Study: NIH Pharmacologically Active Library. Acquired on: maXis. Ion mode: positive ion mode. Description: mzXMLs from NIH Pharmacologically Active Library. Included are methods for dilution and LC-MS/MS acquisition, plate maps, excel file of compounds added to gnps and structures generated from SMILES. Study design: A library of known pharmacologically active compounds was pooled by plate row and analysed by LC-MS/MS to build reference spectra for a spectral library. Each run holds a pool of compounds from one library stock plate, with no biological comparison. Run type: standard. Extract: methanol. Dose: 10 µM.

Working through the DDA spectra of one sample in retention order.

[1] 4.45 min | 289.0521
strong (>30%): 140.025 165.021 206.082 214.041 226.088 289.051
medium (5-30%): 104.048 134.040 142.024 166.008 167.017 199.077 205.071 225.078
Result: [M+H]+ of C15H10ClFN2O: Norfludiazepam, O=C1CN=C(c2ccccc2F)c2cc(Cl)ccc2N1. Class: Benzodiazepines.
Annotated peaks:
- 289.051 C15H11ClFN2O+ (precursor)
- 140.025 C7H7ClN+
- 134.040 C8H5FN+
- 104.048 C7H6N+
Chance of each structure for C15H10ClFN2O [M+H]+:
- 0.99 Norfludiazepam, O=C1CN=C(c2ccccc2F)c2cc(Cl)ccc2N1
- 0.01 something else

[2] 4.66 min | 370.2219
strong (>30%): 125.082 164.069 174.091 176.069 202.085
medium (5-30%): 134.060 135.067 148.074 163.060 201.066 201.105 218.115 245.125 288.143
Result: The ion is C20H28N5O2+.
Annotated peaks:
- 288.143 C14H18N5O2+
- 202.085 C12H12NO2+
- 201.066 C11H9N2O2+
- 176.069 C10H10NO2+
- 174.091 C11H12NO+
- 163.060 C7H7N4O+
- 135.067 C6H7N4+
- 134.060 C8H8NO+
- 125.082 C5H9N4+

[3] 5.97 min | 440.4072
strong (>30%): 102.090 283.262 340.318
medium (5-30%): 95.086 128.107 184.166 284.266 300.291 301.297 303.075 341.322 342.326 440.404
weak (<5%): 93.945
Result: Ion C27H54NO3+, likely [M+H]+ of C27H53NO3; structure open. Class: Fatty Acyls.
Annotated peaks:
- 440.404 C27H54NO3+ (precursor)
- 340.318 C21H42NO2+
- 300.291 C18H38NO2+
- 283.262 C18H35O2+
- 128.107 C7H14NO+
- 102.090 C5H12NO+
- 95.086 C7H11+
Chance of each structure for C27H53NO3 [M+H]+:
- 0.21 CCCCCCCCCCCCCCCC(=O)OCCN1C(C)(C)CC(O)CC1(C)C (in silico)
- 0.79 something else

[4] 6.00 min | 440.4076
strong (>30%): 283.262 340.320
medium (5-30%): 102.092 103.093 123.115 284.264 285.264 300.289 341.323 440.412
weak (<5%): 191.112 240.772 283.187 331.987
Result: Ion C27H54NO3+, likely [M+H]+ of C27H53NO3; structure open.
Annotated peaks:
- 440.412 C27H54NO3+ (precursor)
- 340.320 C21H42NO2+
- 300.289 C18H38NO2+
- 283.262 C18H35O2+
- 123.115 C9H15+
- 102.092 C5H12NO+
Chance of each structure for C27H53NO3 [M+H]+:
- 0.21 CCCCCCCCCCCCCCCC(=O)OCCN1C(C)(C)CC(O)CC1(C)C (in silico)
- 0.79 something else

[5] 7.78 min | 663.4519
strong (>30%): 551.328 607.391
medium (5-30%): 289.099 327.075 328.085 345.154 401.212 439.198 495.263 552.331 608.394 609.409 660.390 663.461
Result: The ion is C42H64O4P+.
Annotated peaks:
- 609.409 C38H58O4P+
- 607.391 C38H56O4P+
- 551.328 C34H48O4P+
- 495.263 C30H40O4P+
- 439.198 C26H32O4P+
- 327.075 C18H16O4P+
Chance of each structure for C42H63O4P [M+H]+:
- 0.22 Tris(2,4-di-tert-butylphenyl)phosphate, CC(C)(C)c1ccc(OP(=O)(Oc2ccc(C(C)(C)C)cc2C(C)(C)C)Oc2ccc(C(C)(C)C)cc2C(C)(C)C)c(C(C)(C)C)c1
- 0.07 tris(2,6-ditert-butylphenyl) phosphate, CC(C)(C)c1cccc(C(C)(C)C)c1OP(=O)(Oc1c(C(C)(C)C)cccc1C(C)(C)C)Oc1c(C(C)(C)C)cccc1C(C)(C)C
- 0.03 tris(2,5-ditert-butylphenyl) phosphate, CC(C)(C)c1ccc(C(C)(C)C)c(OP(=O)(Oc2cc(C(C)(C)C)ccc2C(C)(C)C)Oc2cc(C(C)(C)C)ccc2C(C)(C)C)c1
- 0.68 something else

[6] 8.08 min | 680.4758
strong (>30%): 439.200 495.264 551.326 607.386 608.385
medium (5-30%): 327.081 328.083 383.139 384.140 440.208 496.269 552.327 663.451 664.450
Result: The ion is C42H67NO4P+.
Annotated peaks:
- 664.450 C41H63NO4P+
- 663.451 C42H64O4P+
- 608.385 C37H55NO4P+
- 607.386 C38H56O4P+
- 552.327 C33H47NO4P+
- 551.326 C34H48O4P+
- 495.264 C30H40O4P+
- 439.200 C26H32O4P+
- 383.139 C22H24O4P+

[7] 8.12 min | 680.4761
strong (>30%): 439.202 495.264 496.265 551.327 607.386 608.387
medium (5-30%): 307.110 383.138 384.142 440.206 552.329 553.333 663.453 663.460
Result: The ion is C42H67NO4P+. Class: Organic phosphoric acids and derivatives.
Annotated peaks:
- 663.453 C42H64O4P+
- 608.387 C37H55NO4P+
- 607.386 C38H56O4P+
- 551.327 C34H48O4P+
- 495.264 C30H40O4P+
- 439.202 C26H32O4P+
- 383.138 C22H24O4P+
